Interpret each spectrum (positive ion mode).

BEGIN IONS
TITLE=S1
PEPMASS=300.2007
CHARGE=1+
89.060 100 C4H9O2+ (piece *CCOCCO)
107.070 3
133.086 68 C6H13O3+ (piece *CCOCCOCCO)
177.112 21
195.122 4 C8H19O5+ (piece *OCCOCCOCCOCCO)
283.174 59 C12H27O7+ (loss of NH3)
END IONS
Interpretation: Best structure, with high confidence: Hexaethylene glycol, OCCOCCOCCOCCOCCOCCO (C12H26O7, [M+NH4]+). Likely class: Organooxygen compounds. tR 86 s.
Structure candidates for C12H26O7 [M+NH4]+, most likely first: Hexaethylene glycol, OCCOCCOCCOCCOCCOCCO, p=0.95 | not listed, p=0.05

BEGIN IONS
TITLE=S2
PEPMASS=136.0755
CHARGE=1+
91.054 100 C7H7+ (loss of CH3NO)
136.076 25 precursor
END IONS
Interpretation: The ion is C8H10NO+. Likely class: Benzene and substituted derivatives. tR 98 s.

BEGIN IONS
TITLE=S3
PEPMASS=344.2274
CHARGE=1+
89.060 100 C4H9O2+ (piece *CCOCCO)
133.086 75 C6H13O3+ (piece *CCOCCOCCO)
177.112 17 C8H17O4+ (piece *CCOCCOCCOCCO)
239.148 4
283.174 4 C12H27O7+ (piece *OCCOCCOCCOCCOCCOCCO)
327.201 39 C14H31O8+ (loss of NH3)
END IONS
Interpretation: Best structure, with high confidence: heptaethylene glycol, OCCOCCOCCOCCOCCOCCOCCO (C14H30O8, [M+NH4]+). Likely class: Organooxygen compounds. tR 105 s.
Structure candidates for C14H30O8 [M+NH4]+, most likely first: heptaethylene glycol, OCCOCCOCCOCCOCCOCCOCCO, p=0.96 | not listed, p=0.04

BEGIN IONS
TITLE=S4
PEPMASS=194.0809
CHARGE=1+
135.044 18 C8H7O2+ (loss of C2H5NO)
149.023 100 C8H5O3+ (loss of C2H7N)
194.081 99 precursor
END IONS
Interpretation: The ion is C10H12NO3+. Likely class: Benzene and substituted derivatives. tR 114 s.

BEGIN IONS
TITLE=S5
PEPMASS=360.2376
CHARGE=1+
81.070 7 C6H9+
84.081 7 C5H10N+
99.044 4 C5H7O2+
102.091 44 C5H12NO+
106.086 7 C4H12NO2+
115.039 4 C5H7O3+
123.117 24 C9H15+
146.117 75 C7H16NO2+
159.065 17 C7H11O4+
172.133 4 C9H18NO2+
360.237 100 precursor
END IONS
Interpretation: The ion is C18H34NO6+. tR 115 s.

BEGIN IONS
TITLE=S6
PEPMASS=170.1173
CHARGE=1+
79.054 39 C6H7+ (loss of C3H9NO2)
81.070 11 C6H9+ (loss of C3H7NO2)
83.049 3
83.086 58 C6H11+ (loss of C3H5NO2)
86.060 13 C4H8NO+ (loss of C5H8O)
93.070 21 C7H9+ (loss of C2H7NO2)
97.101 100 C7H13+ (loss of C2H3NO2)
100.075 5 C5H10NO+ (loss of C4H6O)
100.112 13 C6H14N+ (loss of C3H2O2)
107.085 90 C8H11+ (loss of CH5NO2)
109.101 10 C8H13+ (loss of CH3NO2)
111.080 6 C7H11O+ (loss of C2H5NO)
117.070 6 C9H9+ (loss of 2 H2O + NH3)
124.112 53 C8H14N+ (loss of CH2O2)
125.096 95 C8H13O+ (loss of CH3NO)
128.951 11
135.080 46 C9H11O+ (loss of H2O + NH3)
142.122 33 C8H16NO+ (loss of CO)
146.961 11
152.107 13 C9H14NO+ (loss of H2O)
153.091 21 C9H13O2+ (loss of NH3)
170.117 79 precursor
END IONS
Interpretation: The ion is C9H16NO2+. tR 120 s.

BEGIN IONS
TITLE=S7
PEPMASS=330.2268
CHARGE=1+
76.076 6 C3H10NO+
81.070 7 C6H9+
84.081 6 C5H10N+
115.039 5 C5H7O3+
116.107 100 C6H14NO+
123.117 26 C9H15+
142.122 4 C8H16NO+
330.227 55 precursor
END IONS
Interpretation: Likely formula C17H31NO5 ([M+H]+, ion C17H32NO5+). Likely class: Fatty Acyls. tR 122 s.
Structure candidates for C17H31NO5 [M+H]+, most likely first: COCCN1C(C)(C)CC(OC(=O)CCCC(=O)O)CC1(C)C (in silico), p=0.09 | COCCN1C(C)(C)CC(OC(=O)CCC(=O)OC)CC1(C)C (in silico), p=0.06 | not listed, p=0.85

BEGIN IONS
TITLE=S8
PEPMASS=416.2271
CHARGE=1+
81.070 9 C6H9+
84.081 6 C5H10N+
102.091 6 C5H12NO+
115.039 6 C5H7O3+
123.117 27 C9H15+
145.049 21 C6H9O4+
159.065 7 C7H11O4+
162.076 4 C6H12NO4+
202.107 100 C9H16NO4+
216.123 29 C10H18NO4+
228.123 4 C11H18NO4+
416.227 58 precursor
END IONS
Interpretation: Likely formula C20H33NO8 ([M+H]+, ion C20H34NO8+). tR 123 s.
Structure candidates for C20H33NO8 [M+H]+, most likely first: COC(=O)CCC(=O)OC1CC(C)(C)N(CCOC(=O)CCC(=O)O)C(C)(C)C1 (in silico), p=0.21 | not listed, p=0.79

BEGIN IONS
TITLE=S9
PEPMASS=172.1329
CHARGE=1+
81.070 5 C6H9+ (loss of C3H9NO2)
83.086 5 C6H11+ (loss of C3H7NO2)
95.085 7 C7H11+ (loss of C2H7NO2)
109.101 100 C8H13+ (loss of CH5NO2)
111.080 4
119.085 8 C9H11+ (loss of 2 H2O + NH3)
130.966 3
137.096 6 C9H13O+ (loss of H2O + NH3)
148.977 10
155.106 12 C9H15O2+ (loss of NH3)
172.133 5 precursor
END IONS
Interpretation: Likely formula C9H14O2 ([M+NH4]+, ion C9H18NO2+). tR 126 s.

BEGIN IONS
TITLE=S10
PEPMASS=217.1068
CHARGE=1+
83.049 15 C5H7O+
85.065 3
89.060 10 C4H9O2+
101.060 15 C5H9O2+
111.044 58 C6H7O2+
127.075 6 C7H11O2+ (loss of C3H6O3)
129.054 21 C6H9O3+ (loss of C4H8O2)
155.070 100 C8H11O3+ (loss of C2H6O2)
173.081 87 C8H13O4+ (loss of C2H4O)
199.096 11 C10H15O4+ (loss of H2O)
217.107 69 precursor
END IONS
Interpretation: The ion is C10H17O5+. tR 131 s.

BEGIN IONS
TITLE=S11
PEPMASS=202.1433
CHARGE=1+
107.085 28 C8H11+ (loss of C2H9NO3)
109.065 7 C7H9O+ (loss of C3H11NO2)
121.101 13 C9H13+ (loss of CH7NO3)
139.112 5 C9H15O+ (loss of CH5NO2)
149.096 33 C10H13O+ (loss of 2 H2O + NH3)
167.106 100 C10H15O2+ (loss of H2O + NH3)
185.117 13 C10H17O3+ (loss of NH3)
END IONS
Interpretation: Likely formula C10H16O3 ([M+NH4]+, ion C10H20NO3+). Likely class: Lactones. tR 131 s.
Structure candidates for C10H16O3 [M+NH4]+, most likely first: CC(=O)CCCCC1CCC(=O)O1 (in silico), p=0.17 | CC(=O)CCC1CC(=O)OC1(C)C, p=0.03 | 6,6-dimethyl-5-(2-oxopropyl)oxan-2-one, CC(=O)CC1CCC(=O)OC1(C)C, p=0.03 | not listed, p=0.77

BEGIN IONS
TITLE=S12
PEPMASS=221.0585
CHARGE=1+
107.060 1
108.068 4
169.063 1
184.074 2
185.082 15 C10H9N4+ (loss of HCl)
186.090 43 C10H10N4+•
221.059 100 precursor
END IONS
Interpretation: Likely formula C10H9ClN4 ([M+H]+, ion C10H10ClN4+). tR 134 s.
Structure candidates for C10H9ClN4 [M+H]+, most likely first: 4-N-(6-chloropyridazin-3-yl)benzene-1,4-diamine, Nc1ccc(Nc2ccc(Cl)nn2)cc1, p=0.23 | 4-N-(5-chloropyrimidin-2-yl)benzene-1,4-diamine, Nc1ccc(Nc2ncc(Cl)cn2)cc1, p=0.04 | Nc1ccc(Nc2nccc(Cl)n2)cc1 (in silico), p=0.03 | not listed, p=0.70

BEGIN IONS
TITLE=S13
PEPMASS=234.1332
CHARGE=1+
89.060 3
101.060 3
111.044 17 C6H7O2+
129.054 7 C6H9O3+
155.070 30 C8H11O3+ (loss of C2H9NO2)
173.081 43 C8H13O4+ (loss of C2H7NO)
199.096 7 C10H15O4+ (loss of H2O + NH3)
217.107 100 C10H17O5+ (loss of NH3)
END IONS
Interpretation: The ion is C10H20NO5+. tR 134 s.

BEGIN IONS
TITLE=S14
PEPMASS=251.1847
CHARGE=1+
99.080 5 C6H11O+
117.091 100 C6H13O2+
135.101 4
175.133 14 C9H19O3+ (loss of C3H8O2)
193.143 3
251.185 19 precursor
END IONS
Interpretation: The ion is C12H27O5+. Likely class: Organooxygen compounds. tR 137 s.

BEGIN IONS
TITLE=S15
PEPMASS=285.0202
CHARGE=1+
92.049 4 C6H6N+ (piece *c1ccc(N)cc1)
108.044 36 C6H6NO+
130.016 3 C4H5ClN3+ (piece *Nc1ccc(Cl)nn1)
156.011 100 C6H6NO2S+ (piece *S(=O)(=O)c1ccc(N)cc1)
285.020 17 precursor
END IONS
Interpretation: [M+H]+, C10H9ClN4O2S, Nc1ccc(S(=O)(=O)Nc2ccc(Cl)nn2)cc1, Sulfachloropyridazine [level 2]. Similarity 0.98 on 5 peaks. tR 142 s.

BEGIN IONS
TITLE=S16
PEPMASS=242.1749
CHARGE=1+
79.054 5 C6H7+
81.070 21 C6H9+
83.086 6 C6H11+
91.054 7 C7H7+
93.070 7 C7H9+
95.085 24 C7H11+
97.065 8 C6H9O+
105.070 11 C8H9+
107.085 6 C8H11+
109.065 5 C7H9O+
119.085 16 C9H11+
121.101 10 C9H13+
123.080 11 C8H11O+
123.117 5 C9H15+
129.070 6 C10H9+
133.101 17 C10H13+
135.117 11 C10H15+
137.132 10 C10H17+
147.117 15 C11H15+ (loss of C2H9NO3)
161.132 100 C12H17+ (loss of CH7NO3)
171.117 26 C13H15+ (loss of H9NO3)
179.143 52 C12H19O+ (loss of CH5NO2)
189.127 43 C13H17O+ (loss of 2 H2O + NH3)
207.138 30 C13H19O2+ (loss of H2O + NH3)
224.165 9 C13H22NO2+ (loss of H2O)
225.148 20 C13H21O3+ (loss of NH3)
242.175 37 precursor
END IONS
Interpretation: The ion is C13H24NO3+. tR 149 s.

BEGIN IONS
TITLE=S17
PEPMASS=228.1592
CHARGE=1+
182.154 72 C11H20NO+ (loss of CH2O2)
210.149 100 C12H20NO2+ (loss of H2O)
228.159 23 precursor
END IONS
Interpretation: Likely formula C12H21NO3 ([M+H]+, ion C12H22NO3+). tR 151 s.
Structure candidates for C12H21NO3 [M+H]+, most likely first: CN(C)C(=O)C1CCC(C)(C(=O)O)C1(C)C, p=0.10 | O=C(O)CCCCCCC(=O)N1CCCC1 (in silico), p=0.07 | not listed, p=0.83

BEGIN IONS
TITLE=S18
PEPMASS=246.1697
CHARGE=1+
81.070 52 C6H9+
84.960 6
85.065 52 C5H9O+
95.085 39 C7H11+
99.080 16 C6H11O+
107.085 8 C8H11+
109.065 7 C7H9O+
119.085 5 C9H11+
121.101 7 C9H13+
123.080 6 C8H11O+
123.117 34 C9H15+
135.080 21 C9H11O+
137.133 5 C10H17+
147.117 71 C11H15+ (loss of CH9NO4)
165.127 70 C11H17O+ (loss of CH7NO3)
171.067 6
175.111 9 C12H15O+ (loss of H9NO3)
183.138 100 C11H19O2+ (loss of CH5NO2)
184.133 8 C10H18NO2+ (loss of C2H6O2)
188.070 25
193.122 34 C12H17O2+ (loss of 2 H2O + NH3)
200.164 77 C11H22NO2+ (loss of CH2O2)
201.148 97 C11H21O3+ (loss of CH3NO)
205.059 8
211.133 19 C12H19O3+ (loss of H2O + NH3)
229.144 5 C12H21O4+ (loss of NH3)
240.910 5
246.169 25 precursor
END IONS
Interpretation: The ion is C12H24NO4+. tR 153 s.

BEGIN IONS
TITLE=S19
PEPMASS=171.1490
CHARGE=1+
83.086 11 C6H11+ (loss of C3H8N2O)
88.953 6
89.071 69 C3H9N2O+ (loss of C6H10)
147.969 3
171.149 100 precursor
END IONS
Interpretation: Likely formula C9H18N2O ([M+H]+, ion C9H19N2O+). tR 158 s.
Structure candidates for C9H18N2O [M+H]+, most likely first: 2-amino-N-cyclohexylpropanamide, CC(N)C(=O)NC1CCCCC1, p=0.08 | 2-(methylamino)-N-(1-methylcyclopentyl)acetamide, CNCC(=O)NC1(C)CCCC1, p=0.04 | 1-Cyclohexyl-3-ethylurea, CCNC(=O)NC1CCCCC1, p=0.04 | not listed, p=0.84

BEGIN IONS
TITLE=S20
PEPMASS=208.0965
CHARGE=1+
84.960 13
102.970 3
106.065 4
107.049 13 C7H7O+
117.070 4 C9H9+ (loss of C2H5NO3)
130.065 10 C9H8N+ (loss of C2H6O3)
131.049 7 C9H7O+ (loss of C2H7NO2)
143.997 6
144.081 14 C10H10N+ (loss of CH2O2 + H2O)
145.065 3
148.076 40 C9H10NO+ (loss of C2H4O2)
162.091 8 C10H12NO+ (loss of CH2O2)
172.076 9 C11H10NO+ (loss of 2 H2O)
173.083 29 C11H11NO+•
190.086 100 C11H12NO2+ (loss of H2O)
END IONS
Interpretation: Likely formula C11H13NO3 ([M+H]+, ion C11H14NO3+). tR 164 s.
Structure candidates for C11H13NO3 [M+H]+, most likely first: CC(=NO)C(CC(=O)O)c1ccccc1 (in silico), p=0.19 | not listed, p=0.81

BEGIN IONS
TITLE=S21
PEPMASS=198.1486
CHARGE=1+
79.054 13 C6H7+
81.070 15 C6H9+
83.049 3
83.086 7 C6H11+
85.065 3
86.060 5 C4H8NO+
93.070 29 C7H9+
95.085 14 C7H11+
96.081 3
97.065 17 C6H9O+
100.076 9 C5H10NO+ (loss of C6H10O)
107.085 33 C8H11+ (loss of C3H9NO2)
109.101 9 C8H13+ (loss of C3H7NO2)
111.080 8 C7H11O+ (loss of C4H9NO)
111.117 9 C8H15+ (loss of C3H5NO2)
114.091 8 C6H12NO+ (loss of C5H8O)
121.101 7 C9H13+ (loss of C2H7NO2)
128.143 4 C8H18N+ (loss of C3H2O2)
135.117 100 C10H15+ (loss of CH5NO2)
145.101 7 C11H13+ (loss of 2 H2O + NH3)
152.143 61 C10H18N+ (loss of CH2O2)
153.127 30 C10H17O+ (loss of CH3NO)
163.112 9 C11H15O+ (loss of H2O + NH3)
170.154 12 C10H20NO+ (loss of CO)
180.138 7 C11H18NO+ (loss of H2O)
181.122 4 C11H17O2+ (loss of NH3)
198.149 80 precursor
END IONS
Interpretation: The ion is C11H20NO2+. tR 165 s.

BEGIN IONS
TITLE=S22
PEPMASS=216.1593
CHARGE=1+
81.070 3
93.070 4 C7H9+
95.085 3
97.065 5 C6H9O+
107.085 6 C8H11+
121.101 4
135.117 24 C10H15+ (loss of CH7NO3)
152.143 20 C10H18N+ (loss of CH2O2 + H2O)
153.127 13 C10H17O+ (loss of CH5NO2)
163.112 6 C11H15O+ (loss of 2 H2O + NH3)
170.154 8 C10H20NO+ (loss of CH2O2)
180.138 6 C11H18NO+ (loss of 2 H2O)
181.122 7 C11H17O2+ (loss of H2O + NH3)
198.149 100 C11H20NO2+ (loss of H2O)
199.133 3
END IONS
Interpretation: Likely formula C11H21NO3 ([M+H]+, ion C11H22NO3+). tR 166 s.
Structure candidates for C11H21NO3 [M+H]+, most likely first: 11-amino-11-oxoundecanoic acid, NC(=O)CCCCCCCCCC(=O)O (in silico), p=0.19 | 11-amino-2-oxoundecanoic acid, NCCCCCCCCCC(=O)C(=O)O, p=0.03 | not listed, p=0.78

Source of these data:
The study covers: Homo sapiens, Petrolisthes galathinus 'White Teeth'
MS platform: Q Exactive
Method: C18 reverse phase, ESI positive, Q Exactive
Extract: methanol-water (1:1)
Data set: phase2 1000 teeth
Accession: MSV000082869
